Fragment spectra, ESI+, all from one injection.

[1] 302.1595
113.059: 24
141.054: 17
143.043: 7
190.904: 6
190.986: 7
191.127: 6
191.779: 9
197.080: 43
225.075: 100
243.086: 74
The ion is C14H24NO6+. Likely class: Fatty Acyls. Retention 155 s.
Assigned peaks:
m/z 243.086 C11H15O6+ (C3H9N lost)
m/z 225.075 C11H13O5+ (C3H11NO lost)
m/z 197.080 C10H13O4+
m/z 191.127 C9H19O4+
m/z 141.054 C7H9O3+
m/z 113.059 C6H9O2+

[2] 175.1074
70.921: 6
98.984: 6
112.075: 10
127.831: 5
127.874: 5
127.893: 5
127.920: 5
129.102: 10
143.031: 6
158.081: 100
Likely formula C7H14N2O3 ([M+H]+, ion C7H15N2O3+). Likely class: Carboxylic acids and derivatives. Retention 113 s.
Assigned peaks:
m/z 158.081 C7H12NO3+ (NH3 lost)
m/z 129.102 C6H13N2O+ (CH2O2 lost)
m/z 112.075 C6H10NO+ (CH5NO2 lost)

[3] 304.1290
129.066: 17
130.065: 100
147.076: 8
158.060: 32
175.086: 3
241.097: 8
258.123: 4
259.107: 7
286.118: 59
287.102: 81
Likely formula C15H17N3O4 ([M+H]+, ion C15H18N3O4+). Likely class: Carboxylic acids and derivatives. Retention 311 s.
Assigned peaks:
m/z 287.102 C15H15N2O4+ (NH3 lost)
m/z 286.118 C15H16N3O3+ (H2O lost)
m/z 259.107 C14H15N2O3+ (CH3NO lost)
m/z 258.123 C14H16N3O2+ (CH2O2 lost)
m/z 241.097 C14H13N2O2+ (CH5NO2 lost)
m/z 158.060 C10H8NO+
m/z 147.076 C5H11N2O3+
m/z 130.065 C9H8N+
m/z 129.066 C5H9N2O2+
Possible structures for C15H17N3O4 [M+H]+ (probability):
indol-3-ylacetylglutamine, NC(=O)CCC(NC(=O)Cc1c[nH]c2ccccc12)C(=O)O 0.38
NC(=O)CCC(NC(=O)Cc1cc2ccccc2[nH]1)C(=O)O 0.04
other 0.58

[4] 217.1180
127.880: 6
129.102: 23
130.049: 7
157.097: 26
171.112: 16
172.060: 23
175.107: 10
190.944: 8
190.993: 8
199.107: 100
Likely formula C9H16N2O4 ([M+H]+, ion C9H17N2O4+). Likely class: Carboxylic acids and derivatives. Retention 112 s.
Assigned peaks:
m/z 199.107 C9H15N2O3+ (H2O lost)
m/z 175.107 C7H15N2O3+ (C2H2O lost)
m/z 172.060 C7H10NO4+ (C2H7N lost)
m/z 171.112 C8H15N2O2+ (CH2O2 lost)
m/z 157.097 C7H13N2O2+ (C2H4O2 lost)
m/z 130.049 C5H8NO3+ (C4H9NO lost)
m/z 129.102 C6H13N2O+ (C3H4O3 lost)
Possible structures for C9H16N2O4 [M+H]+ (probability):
N-acetyltheanine, CCNC(=O)CCC(NC(C)=O)C(=O)O 0.15
other 0.85

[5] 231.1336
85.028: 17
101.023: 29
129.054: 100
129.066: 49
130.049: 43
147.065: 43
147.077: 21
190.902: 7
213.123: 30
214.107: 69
Likely formula C10H18N2O4 ([M+H]+, ion C10H19N2O4+). Likely class: Carboxylic acids and derivatives. Retention 229 s.
Assigned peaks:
m/z 214.107 C10H16NO4+ (NH3 lost)
m/z 213.123 C10H17N2O3+ (H2O lost)
m/z 147.077 C5H11N2O3+ (C5H8O lost)
m/z 147.065 C6H11O4+ (C4H8N2 lost)
m/z 130.049 C5H8NO3+
m/z 129.066 C5H9N2O2+
m/z 129.054 C6H9O3+
m/z 101.023 C4H5O3+
m/z 85.028 C4H5O2+

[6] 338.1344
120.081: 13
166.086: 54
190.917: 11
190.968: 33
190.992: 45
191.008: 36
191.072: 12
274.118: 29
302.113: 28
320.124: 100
The ion is C15H20N3O6+. Retention 256 s.
Assigned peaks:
m/z 320.124 C15H18N3O5+ (H2O lost)
m/z 302.113 C15H16N3O4+ (2 H2O lost)
m/z 274.118 C14H16N3O3+ (CH2O2 + H2O lost)
m/z 191.072 C14H9N+•
m/z 166.086 C9H12NO2+
m/z 120.081 C8H10N+
Possible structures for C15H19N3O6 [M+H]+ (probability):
Asp-Gly-Phe, NC(CC(=O)O)C(=O)NCC(=O)NC(Cc1ccccc1)C(=O)O 0.10
Gly-Asp-Phe, NCC(=O)NC(CC(=O)O)C(=O)NC(Cc1ccccc1)C(=O)O 0.04
other 0.86

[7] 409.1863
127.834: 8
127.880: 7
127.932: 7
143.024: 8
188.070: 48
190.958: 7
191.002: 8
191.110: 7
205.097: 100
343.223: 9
The ion is C22H25N4O4+. Retention 225 s.
Assigned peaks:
m/z 205.097 C11H13N2O2+
m/z 188.070 C11H10NO2+

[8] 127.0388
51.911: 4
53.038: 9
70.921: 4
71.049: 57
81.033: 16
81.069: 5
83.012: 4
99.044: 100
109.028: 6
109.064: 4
The ion is C6H7O3+. Retention 106 s.
Assigned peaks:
m/z 109.028 C6H5O2+ (H2O lost)
m/z 99.044 C5H7O2+ (CO lost)
m/z 81.033 C5H5O+ (CH2O2 lost)
m/z 71.049 C4H7O+ (C2O2 lost)
m/z 53.038 C4H5+ (C2H2O3 lost)

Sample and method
Species: Homo sapiens
Acquired on: LTQ Orbitrap
Sample: treatment: blueberry (Vaccinium corymbosum) supplement; material: urine; time: 48 h; method: positive ionization, DDA, LTQ Orbitrap
Dataset: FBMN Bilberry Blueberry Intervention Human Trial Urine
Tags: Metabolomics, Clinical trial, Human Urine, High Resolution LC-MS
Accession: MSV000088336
